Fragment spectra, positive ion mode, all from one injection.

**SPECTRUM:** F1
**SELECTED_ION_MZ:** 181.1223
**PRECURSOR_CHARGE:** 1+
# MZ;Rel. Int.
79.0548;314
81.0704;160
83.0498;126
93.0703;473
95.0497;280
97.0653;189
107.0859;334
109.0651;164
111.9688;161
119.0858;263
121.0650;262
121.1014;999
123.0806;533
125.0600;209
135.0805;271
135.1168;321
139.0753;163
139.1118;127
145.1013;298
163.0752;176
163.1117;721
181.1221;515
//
Ion formula C11H17O2+; adduct and structure open. May be an in-source fragment. Estimated probability 1.00. It comes off at 5.9 min.
Peaks: 181.1221 C11H17O2+ precursor; 163.1117 C11H15O+; 145.1013 C11H13+; 139.1118 C9H15O+; 139.0753 C8H11O2+; 135.1168 C10H15+; 135.0805 C9H11O+; 125.0600 C7H9O2+; 123.0806 C8H11O+; 121.1014 C9H13+; 121.0650 C8H9O+; 119.0858 C9H11+; 109.0651 C7H9O+; 107.0859 C8H11+; 97.0653 C6H9O+; 95.0497 C6H7O+; 93.0703 C7H9+; 83.0498 C5H7O+; 81.0704 C6H9+; 79.0548 C6H7+

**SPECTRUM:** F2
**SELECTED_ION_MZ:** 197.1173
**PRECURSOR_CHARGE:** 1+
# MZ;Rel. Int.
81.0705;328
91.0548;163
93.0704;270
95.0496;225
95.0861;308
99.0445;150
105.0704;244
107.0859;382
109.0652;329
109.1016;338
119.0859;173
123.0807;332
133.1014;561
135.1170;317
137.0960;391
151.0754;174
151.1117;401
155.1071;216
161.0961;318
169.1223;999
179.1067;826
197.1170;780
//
Ion formula C11H17O3+; adduct and structure open. Estimated probability 1.00. It comes off at 6.0 min.
Peaks: 197.1170 C11H17O3+ precursor; 179.1067 C11H15O2+; 169.1223 C10H17O2+; 161.0961 C11H13O+; 155.1071 C9H15O2+; 151.1117 C10H15O+; 151.0754 C9H11O2+; 137.0960 C9H13O+; 135.1170 C10H15+; 133.1014 C10H13+; 123.0807 C8H11O+; 119.0859 C9H11+; 109.1016 C8H13+; 109.0652 C7H9O+; 107.0859 C8H11+; 105.0704 C8H9+; 99.0445 C5H7O2+; 95.0861 C7H11+; 95.0496 C6H7O+; 93.0704 C7H9+; 91.0548 C7H7+; 81.0705 C6H9+

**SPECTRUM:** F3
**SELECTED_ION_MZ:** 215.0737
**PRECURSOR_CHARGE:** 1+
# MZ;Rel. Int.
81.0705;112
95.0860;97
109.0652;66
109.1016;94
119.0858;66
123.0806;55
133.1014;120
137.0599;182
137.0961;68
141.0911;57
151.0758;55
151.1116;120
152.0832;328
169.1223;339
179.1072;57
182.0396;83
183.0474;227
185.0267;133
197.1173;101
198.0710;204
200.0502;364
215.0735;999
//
C10H15O3S+; most likely C10H14O3S as [M+H]+. No structure assigned. Estimated probability 0.98. It comes off at 6.0 min.
Ranked candidates for C10H14O3S [M+H]+: Tolmesoxide, COc1cc(C)c([S+](C)[O-])cc1OC 17%; none of these 83%
Peaks: 215.0735 C10H15O3S+ precursor; 200.0502 C9H12O3S+•; 198.0710 C10H14O2S+•; 185.0267 C8H9O3S+; 183.0474 C9H11O2S+; 182.0396 C9H10O2S+•; 152.0832 C9H12O2+•; 151.1116 C10H15O+; 151.0758 C9H11O2+; 141.0911 C8H13O2+; 137.0961 C9H13O+; 137.0599 C8H9O2+; 133.1014 C10H13+; 123.0806 C8H11O+; 119.0858 C9H11+; 109.1016 C8H13+; 109.0652 C7H9O+; 95.0860 C7H11+; 81.0705 C6H9+

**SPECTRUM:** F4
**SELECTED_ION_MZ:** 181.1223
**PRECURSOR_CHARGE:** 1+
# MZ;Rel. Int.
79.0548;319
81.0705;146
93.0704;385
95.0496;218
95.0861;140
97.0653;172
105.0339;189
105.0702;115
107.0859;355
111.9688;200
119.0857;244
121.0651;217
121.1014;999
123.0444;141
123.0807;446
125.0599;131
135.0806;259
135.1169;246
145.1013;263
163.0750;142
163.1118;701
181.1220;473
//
Ion formula C11H17O2+; adduct and structure open. May be an in-source fragment. Estimated probability 1.00. It comes off at 6.0 min.
Peaks: 181.1220 C11H17O2+ precursor; 163.1118 C11H15O+; 145.1013 C11H13+; 135.1169 C10H15+; 135.0806 C9H11O+; 125.0599 C7H9O2+; 123.0807 C8H11O+; 123.0444 C7H7O2+; 121.1014 C9H13+; 121.0651 C8H9O+; 119.0857 C9H11+; 107.0859 C8H11+; 105.0702 C8H9+; 97.0653 C6H9O+; 95.0861 C7H11+; 95.0496 C6H7O+; 93.0704 C7H9+; 81.0705 C6H9+; 79.0548 C6H7+

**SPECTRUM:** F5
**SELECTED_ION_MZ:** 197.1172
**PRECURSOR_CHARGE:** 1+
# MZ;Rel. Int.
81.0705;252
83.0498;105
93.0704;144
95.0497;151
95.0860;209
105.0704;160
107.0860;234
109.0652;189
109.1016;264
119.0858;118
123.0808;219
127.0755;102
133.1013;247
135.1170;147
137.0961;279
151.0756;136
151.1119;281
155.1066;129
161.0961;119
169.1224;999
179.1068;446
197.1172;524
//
Ion formula C11H17O3+; adduct and structure open. Estimated probability 0.99. It comes off at 6.1 min.
Peaks: 197.1172 C11H17O3+ precursor; 179.1068 C11H15O2+; 169.1224 C10H17O2+; 161.0961 C11H13O+; 155.1066 C9H15O2+; 151.1119 C10H15O+; 151.0756 C9H11O2+; 137.0961 C9H13O+; 135.1170 C10H15+; 133.1013 C10H13+; 127.0755 C7H11O2+; 123.0808 C8H11O+; 119.0858 C9H11+; 109.1016 C8H13+; 109.0652 C7H9O+; 107.0860 C8H11+; 105.0704 C8H9+; 95.0860 C7H11+; 95.0497 C6H7O+; 93.0704 C7H9+; 83.0498 C5H7O+; 81.0705 C6H9+

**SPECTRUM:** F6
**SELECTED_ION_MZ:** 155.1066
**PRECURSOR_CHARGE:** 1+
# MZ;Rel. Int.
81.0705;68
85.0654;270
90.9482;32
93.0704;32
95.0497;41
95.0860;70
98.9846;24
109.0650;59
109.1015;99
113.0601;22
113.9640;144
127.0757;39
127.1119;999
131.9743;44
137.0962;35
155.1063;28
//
Ion formula C9H15O2+; adduct and structure open. Estimated probability 1.00. It comes off at 6.1 min.
Peaks: 155.1063 C9H15O2+ precursor; 127.1119 C8H15O+; 109.1015 C8H13+; 109.0650 C7H9O+; 95.0860 C7H11+; 95.0497 C6H7O+; 85.0654 C5H9O+; 81.0705 C6H9+

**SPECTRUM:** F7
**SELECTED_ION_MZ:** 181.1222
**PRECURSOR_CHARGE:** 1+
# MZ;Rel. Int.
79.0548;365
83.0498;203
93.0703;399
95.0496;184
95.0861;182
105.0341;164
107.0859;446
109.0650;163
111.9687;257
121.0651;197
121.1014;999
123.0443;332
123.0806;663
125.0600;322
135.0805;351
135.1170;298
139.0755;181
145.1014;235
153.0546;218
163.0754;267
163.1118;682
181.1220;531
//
Ion formula C11H17O2+; adduct and structure open. Estimated probability 1.00. It comes off at 6.1 min.
Peaks: 181.1220 C11H17O2+ precursor; 163.1118 C11H15O+; 145.1014 C11H13+; 139.0755 C8H11O2+; 135.1170 C10H15+; 135.0805 C9H11O+; 125.0600 C7H9O2+; 123.0806 C8H11O+; 123.0443 C7H7O2+; 121.1014 C9H13+; 121.0651 C8H9O+; 109.0650 C7H9O+; 107.0859 C8H11+; 95.0861 C7H11+; 95.0496 C6H7O+; 93.0703 C7H9+; 83.0498 C5H7O+; 79.0548 C6H7+

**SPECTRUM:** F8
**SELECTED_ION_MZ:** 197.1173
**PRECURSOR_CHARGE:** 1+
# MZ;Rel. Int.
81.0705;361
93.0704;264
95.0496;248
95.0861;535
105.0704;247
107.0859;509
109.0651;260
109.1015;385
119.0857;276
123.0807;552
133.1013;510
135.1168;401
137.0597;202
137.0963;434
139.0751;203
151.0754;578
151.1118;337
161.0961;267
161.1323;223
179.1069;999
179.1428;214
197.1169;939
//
Ion formula C11H17O3+; adduct and structure open. Estimated probability 1.00. It comes off at 6.1 min.
Peaks: 197.1169 C11H17O3+ precursor; 179.1069 C11H15O2+; 161.0961 C11H13O+; 151.1118 C10H15O+; 151.0754 C9H11O2+; 139.0751 C8H11O2+; 137.0963 C9H13O+; 137.0597 C8H9O2+; 135.1168 C10H15+; 133.1013 C10H13+; 123.0807 C8H11O+; 119.0857 C9H11+; 109.1015 C8H13+; 109.0651 C7H9O+; 107.0859 C8H11+; 105.0704 C8H9+; 95.0861 C7H11+; 95.0496 C6H7O+; 93.0704 C7H9+; 81.0705 C6H9+

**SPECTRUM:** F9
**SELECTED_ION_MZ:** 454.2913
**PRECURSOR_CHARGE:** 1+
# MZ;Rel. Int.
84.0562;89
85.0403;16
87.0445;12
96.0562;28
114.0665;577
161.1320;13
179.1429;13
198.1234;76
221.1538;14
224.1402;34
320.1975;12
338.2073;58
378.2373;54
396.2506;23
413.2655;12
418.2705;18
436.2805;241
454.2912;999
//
C23H40N3O6+; most likely C23H39N3O6 as [M+H]+. No structure assigned. Estimated probability 0.77. It comes off at 6.2 min.
Peaks: 454.2912 C23H40N3O6+ precursor; 436.2805 C23H38N3O5+; 396.2506 C20H34N3O5+; 338.2073 C17H28N3O4+; 224.1402 C11H18N3O2+; 198.1234 C9H16N3O2+; 114.0665 C4H8N3O+; 96.0562 C4H6N3+; 84.0562 C3H6N3+

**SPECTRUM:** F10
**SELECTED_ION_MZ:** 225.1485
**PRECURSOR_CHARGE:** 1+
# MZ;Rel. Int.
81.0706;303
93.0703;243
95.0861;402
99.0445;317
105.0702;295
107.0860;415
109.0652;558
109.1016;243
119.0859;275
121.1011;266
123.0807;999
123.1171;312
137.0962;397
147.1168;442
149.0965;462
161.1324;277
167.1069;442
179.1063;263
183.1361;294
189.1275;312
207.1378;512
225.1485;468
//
C13H21O3+; most likely C13H20O3 as [M+H]+. No structure assigned. Estimated probability 0.87. It comes off at 6.2 min.
Peaks: 225.1485 C13H21O3+ precursor; 207.1378 C13H19O2+; 189.1275 C13H17O+; 179.1063 C11H15O2+; 167.1069 C10H15O2+; 161.1324 C12H17+; 149.0965 C10H13O+; 147.1168 C11H15+; 137.0962 C9H13O+; 123.1171 C9H15+; 123.0807 C8H11O+; 121.1011 C9H13+; 119.0859 C9H11+; 109.1016 C8H13+; 109.0652 C7H9O+; 107.0860 C8H11+; 105.0702 C8H9+; 99.0445 C5H7O2+; 95.0861 C7H11+; 93.0703 C7H9+; 81.0706 C6H9+

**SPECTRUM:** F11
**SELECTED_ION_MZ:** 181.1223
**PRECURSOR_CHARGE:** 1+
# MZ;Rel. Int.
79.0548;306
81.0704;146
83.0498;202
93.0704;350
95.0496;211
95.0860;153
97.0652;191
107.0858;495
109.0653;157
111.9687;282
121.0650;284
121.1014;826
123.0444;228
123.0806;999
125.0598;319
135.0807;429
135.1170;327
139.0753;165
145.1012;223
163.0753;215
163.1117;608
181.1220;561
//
C11H17O2+; most likely C11H16O2 as [M+H]+. No structure assigned. Estimated probability 0.72. It comes off at 6.2 min.
Peaks: 181.1220 C11H17O2+ precursor; 163.1117 C11H15O+; 145.1012 C11H13+; 139.0753 C8H11O2+; 135.1170 C10H15+; 135.0807 C9H11O+; 125.0598 C7H9O2+; 123.0806 C8H11O+; 123.0444 C7H7O2+; 121.1014 C9H13+; 121.0650 C8H9O+; 109.0653 C7H9O+; 107.0858 C8H11+; 97.0652 C6H9O+; 95.0860 C7H11+; 95.0496 C6H7O+; 93.0704 C7H9+; 83.0498 C5H7O+; 81.0704 C6H9+; 79.0548 C6H7+

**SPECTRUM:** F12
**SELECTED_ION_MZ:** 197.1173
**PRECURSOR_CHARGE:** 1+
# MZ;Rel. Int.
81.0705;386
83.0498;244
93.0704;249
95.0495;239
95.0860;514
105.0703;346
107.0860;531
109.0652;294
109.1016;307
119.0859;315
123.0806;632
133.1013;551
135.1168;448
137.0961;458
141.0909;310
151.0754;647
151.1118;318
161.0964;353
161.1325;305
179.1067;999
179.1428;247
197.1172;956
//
Ion formula C11H17O3+; adduct and structure open. Estimated probability 1.00. It comes off at 6.3 min.
Peaks: 197.1172 C11H17O3+ precursor; 179.1067 C11H15O2+; 161.0964 C11H13O+; 151.1118 C10H15O+; 151.0754 C9H11O2+; 141.0909 C8H13O2+; 137.0961 C9H13O+; 135.1168 C10H15+; 133.1013 C10H13+; 123.0806 C8H11O+; 119.0859 C9H11+; 109.1016 C8H13+; 109.0652 C7H9O+; 107.0860 C8H11+; 105.0703 C8H9+; 95.0860 C7H11+; 95.0495 C6H7O+; 93.0704 C7H9+; 83.0498 C5H7O+; 81.0705 C6H9+

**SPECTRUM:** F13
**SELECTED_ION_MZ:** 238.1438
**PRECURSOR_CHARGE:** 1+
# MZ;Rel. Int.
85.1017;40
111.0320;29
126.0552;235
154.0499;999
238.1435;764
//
C13H20NO3+; most likely C13H19NO3 as [M+H]+. No structure assigned. Estimated probability 0.99. It comes off at 6.3 min.
Peaks: 238.1435 C13H20NO3+ precursor; 154.0499 C7H8NO3+; 126.0552 C6H8NO2+

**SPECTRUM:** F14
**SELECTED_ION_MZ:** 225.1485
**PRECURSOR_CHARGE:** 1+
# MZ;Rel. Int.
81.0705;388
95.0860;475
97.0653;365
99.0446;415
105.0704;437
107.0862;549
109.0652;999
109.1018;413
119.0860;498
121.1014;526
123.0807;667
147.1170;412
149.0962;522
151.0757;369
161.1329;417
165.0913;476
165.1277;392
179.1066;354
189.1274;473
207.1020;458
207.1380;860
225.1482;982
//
C13H21O3+; most likely C13H20O3 as [M+H]+. No structure assigned. Estimated probability 0.90. It comes off at 6.3 min.
Peaks: 225.1482 C13H21O3+ precursor; 207.1380 C13H19O2+; 189.1274 C13H17O+; 179.1066 C11H15O2+; 165.1277 C11H17O+; 165.0913 C10H13O2+; 161.1329 C12H17+; 151.0757 C9H11O2+; 149.0962 C10H13O+; 147.1170 C11H15+; 123.0807 C8H11O+; 121.1014 C9H13+; 119.0860 C9H11+; 109.1018 C8H13+; 109.0652 C7H9O+; 107.0862 C8H11+; 105.0704 C8H9+; 99.0446 C5H7O2+; 97.0653 C6H9O+; 95.0860 C7H11+; 81.0705 C6H9+

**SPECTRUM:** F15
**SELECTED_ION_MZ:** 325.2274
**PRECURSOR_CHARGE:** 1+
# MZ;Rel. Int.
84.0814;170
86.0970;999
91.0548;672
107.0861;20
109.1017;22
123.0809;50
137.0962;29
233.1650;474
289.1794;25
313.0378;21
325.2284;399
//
Putatively Denatonium (C21H29N2O, [M]+): O=C(C[N+](CC)(CC)Cc1ccccc1)Nc1c(C)cccc1C. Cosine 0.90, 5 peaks. It comes off at 6.3 min.
Peaks: 325.2284 C21H29N2O+ precursor; 233.1650 C14H21N2O+; 91.0548 C7H7+ benzyl/tropylium; 86.0970 C5H12N+; 84.0814 C5H10N+

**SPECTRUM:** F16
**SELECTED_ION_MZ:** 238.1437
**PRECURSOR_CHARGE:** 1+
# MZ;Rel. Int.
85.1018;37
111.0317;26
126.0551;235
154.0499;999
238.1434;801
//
C13H20NO3+; most likely C13H19NO3 as [M+H]+. No structure assigned. Estimated probability 0.99. It comes off at 6.4 min.
Peaks: 238.1434 C13H20NO3+ precursor; 154.0499 C7H8NO3+; 126.0551 C6H8NO2+

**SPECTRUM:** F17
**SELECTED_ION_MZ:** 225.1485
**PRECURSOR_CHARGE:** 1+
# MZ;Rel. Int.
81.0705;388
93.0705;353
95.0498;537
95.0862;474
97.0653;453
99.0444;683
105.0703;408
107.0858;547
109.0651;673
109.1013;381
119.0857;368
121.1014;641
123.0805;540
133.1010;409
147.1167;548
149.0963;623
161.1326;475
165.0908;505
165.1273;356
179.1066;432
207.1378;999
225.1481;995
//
C13H21O3+; most likely C13H20O3 as [M+H]+. No structure assigned. Estimated probability 0.77. It comes off at 6.4 min.
Peaks: 225.1481 C13H21O3+ precursor; 207.1378 C13H19O2+; 179.1066 C11H15O2+; 165.1273 C11H17O+; 165.0908 C10H13O2+; 161.1326 C12H17+; 149.0963 C10H13O+; 147.1167 C11H15+; 133.1010 C10H13+; 123.0805 C8H11O+; 121.1014 C9H13+; 119.0857 C9H11+; 109.1013 C8H13+; 109.0651 C7H9O+; 107.0858 C8H11+; 105.0703 C8H9+; 99.0444 C5H7O2+; 97.0653 C6H9O+; 95.0862 C7H11+; 95.0498 C6H7O+; 93.0705 C7H9+; 81.0705 C6H9+

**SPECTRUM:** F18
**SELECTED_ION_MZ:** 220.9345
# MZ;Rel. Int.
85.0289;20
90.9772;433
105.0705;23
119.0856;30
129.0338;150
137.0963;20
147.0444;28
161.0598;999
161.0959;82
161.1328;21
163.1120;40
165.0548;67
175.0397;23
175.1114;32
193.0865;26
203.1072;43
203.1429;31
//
Not annotated. It comes off at 6.4 min.

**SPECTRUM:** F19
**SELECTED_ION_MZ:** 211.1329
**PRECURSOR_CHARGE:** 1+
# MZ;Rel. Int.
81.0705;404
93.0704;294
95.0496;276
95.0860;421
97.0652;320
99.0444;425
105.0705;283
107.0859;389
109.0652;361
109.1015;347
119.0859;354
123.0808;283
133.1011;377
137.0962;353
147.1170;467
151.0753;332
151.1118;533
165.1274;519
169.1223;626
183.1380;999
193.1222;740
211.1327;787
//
C12H19O3+; most likely C12H18O3 as [M+H]+. No structure assigned. Estimated probability 0.77. It comes off at 6.5 min.
Peaks: 211.1327 C12H19O3+ precursor; 193.1222 C12H17O2+; 183.1380 C11H19O2+; 169.1223 C10H17O2+; 165.1274 C11H17O+; 151.1118 C10H15O+; 151.0753 C9H11O2+; 147.1170 C11H15+; 137.0962 C9H13O+; 133.1011 C10H13+; 123.0808 C8H11O+; 119.0859 C9H11+; 109.1015 C8H13+; 109.0652 C7H9O+; 107.0859 C8H11+; 105.0705 C8H9+; 99.0444 C5H7O2+; 97.0652 C6H9O+; 95.0860 C7H11+; 95.0496 C6H7O+; 93.0704 C7H9+; 81.0705 C6H9+

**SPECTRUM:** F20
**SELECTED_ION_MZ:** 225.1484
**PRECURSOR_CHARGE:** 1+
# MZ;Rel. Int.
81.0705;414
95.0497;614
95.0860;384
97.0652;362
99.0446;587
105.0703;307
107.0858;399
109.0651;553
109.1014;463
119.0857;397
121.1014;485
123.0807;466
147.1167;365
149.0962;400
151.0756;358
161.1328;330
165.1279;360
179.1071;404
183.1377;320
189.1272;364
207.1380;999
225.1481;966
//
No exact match. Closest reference: 7-methylidene-10-oxo-4-propan-2-ylundec-5-enoic acid, C=C(C=CC(CCC(=O)O)C(C)C)CCC(C)=O ([M+H]+ 253.1798), shifted by -28.0313 (-C2H4). Likely C13H20O3, observed as [M+H]+. The scaffold is a hypothesis. It comes off at 6.5 min.
Peaks: 225.1481 C13H21O3+ precursor; 207.1380 C13H19O2+; 189.1272 C13H17O+; 179.1071 C11H15O2+; 165.1279 C11H17O+; 161.1328 C12H17+; 151.0756 C9H11O2+; 149.0962 C10H13O+; 147.1167 C11H15+; 123.0807 C8H11O+; 121.1014 C9H13+; 119.0857 C9H11+; 109.1014 C8H13+; 109.0651 C7H9O+; 107.0858 C8H11+; 105.0703 C8H9+; 99.0446 C5H7O2+; 97.0652 C6H9O+; 95.0860 C7H11+; 95.0497 C6H7O+; 81.0705 C6H9+

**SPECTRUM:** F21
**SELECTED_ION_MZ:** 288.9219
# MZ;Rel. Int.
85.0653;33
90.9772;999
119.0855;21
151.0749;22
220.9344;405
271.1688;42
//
No annotation. It comes off at 6.5 min.

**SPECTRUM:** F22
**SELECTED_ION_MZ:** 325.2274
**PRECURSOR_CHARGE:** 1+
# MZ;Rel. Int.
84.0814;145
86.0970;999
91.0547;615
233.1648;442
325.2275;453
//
Denatonium, C21H29N2O, [M]+, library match (level 2). SMILES [N+](CC)(CC)(CC(=O)Nc1c(C)cccc1C)Cc1ccccc1. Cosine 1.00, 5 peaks. It comes off at 6.5 min.
Peaks: 325.2275 C21H29N2O+ precursor; 233.1648 C14H21N2O+; 91.0547 C7H7+ benzyl/tropylium; 86.0970 C5H12N+; 84.0814 C5H10N+

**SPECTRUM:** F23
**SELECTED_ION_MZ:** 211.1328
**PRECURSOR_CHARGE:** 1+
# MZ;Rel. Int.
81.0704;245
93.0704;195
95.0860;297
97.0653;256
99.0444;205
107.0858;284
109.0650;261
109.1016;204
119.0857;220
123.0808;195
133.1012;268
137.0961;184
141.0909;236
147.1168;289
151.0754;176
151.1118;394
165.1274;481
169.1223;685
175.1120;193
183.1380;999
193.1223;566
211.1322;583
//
Ion formula C12H19O3+; adduct and structure open. Estimated probability 1.00. It comes off at 6.5 min.
Peaks: 211.1322 C12H19O3+ precursor; 193.1223 C12H17O2+; 183.1380 C11H19O2+; 175.1120 C12H15O+; 169.1223 C10H17O2+; 165.1274 C11H17O+; 151.1118 C10H15O+; 151.0754 C9H11O2+; 147.1168 C11H15+; 141.0909 C8H13O2+; 137.0961 C9H13O+; 133.1012 C10H13+; 123.0808 C8H11O+; 119.0857 C9H11+; 109.1016 C8H13+; 109.0650 C7H9O+; 107.0858 C8H11+; 99.0444 C5H7O2+; 97.0653 C6H9O+; 95.0860 C7H11+; 93.0704 C7H9+; 81.0704 C6H9+

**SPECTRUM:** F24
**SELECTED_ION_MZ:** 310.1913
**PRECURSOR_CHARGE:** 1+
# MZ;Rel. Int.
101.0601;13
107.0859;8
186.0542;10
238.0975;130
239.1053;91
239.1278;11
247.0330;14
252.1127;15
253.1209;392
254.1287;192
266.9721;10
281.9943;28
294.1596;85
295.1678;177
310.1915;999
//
C19H24N3O+; most likely C19H23N3O as [M+H]+. No structure assigned. Estimated probability 0.89. It comes off at 6.6 min.
Peaks: 310.1915 C19H24N3O+ precursor; 295.1678 C18H21N3O+•; 254.1287 C15H16N3O+; 253.1209 C15H15N3O+•; 239.1053 C14H13N3O+•; 238.0975 C14H12N3O+

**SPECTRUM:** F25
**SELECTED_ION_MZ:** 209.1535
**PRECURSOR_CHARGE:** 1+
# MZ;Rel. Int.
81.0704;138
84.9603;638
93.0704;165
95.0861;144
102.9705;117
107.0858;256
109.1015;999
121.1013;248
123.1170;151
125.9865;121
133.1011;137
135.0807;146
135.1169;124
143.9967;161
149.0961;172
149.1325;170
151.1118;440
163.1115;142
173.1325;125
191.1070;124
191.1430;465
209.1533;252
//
Ion formula C13H21O2+; adduct and structure open. Estimated probability 1.00. It comes off at 6.6 min.
Peaks: 209.1533 C13H21O2+ precursor; 191.1430 C13H19O+; 173.1325 C13H17+; 163.1115 C11H15O+; 151.1118 C10H15O+; 149.1325 C11H17+; 149.0961 C10H13O+; 135.1169 C10H15+; 135.0807 C9H11O+; 133.1011 C10H13+; 123.1170 C9H15+; 121.1013 C9H13+; 109.1015 C8H13+; 107.0858 C8H11+; 95.0861 C7H11+; 93.0704 C7H9+; 81.0704 C6H9+

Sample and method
Organism listed for the study: Lingulodinium
Mass spectrometer: Q Exactive
Study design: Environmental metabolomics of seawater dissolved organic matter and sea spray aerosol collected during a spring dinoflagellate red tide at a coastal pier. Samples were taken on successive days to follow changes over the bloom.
Material: sea spray aerosol (PPL extracted)
Setting: coastal pier, red tide bloom
Method: positive mode
Dataset: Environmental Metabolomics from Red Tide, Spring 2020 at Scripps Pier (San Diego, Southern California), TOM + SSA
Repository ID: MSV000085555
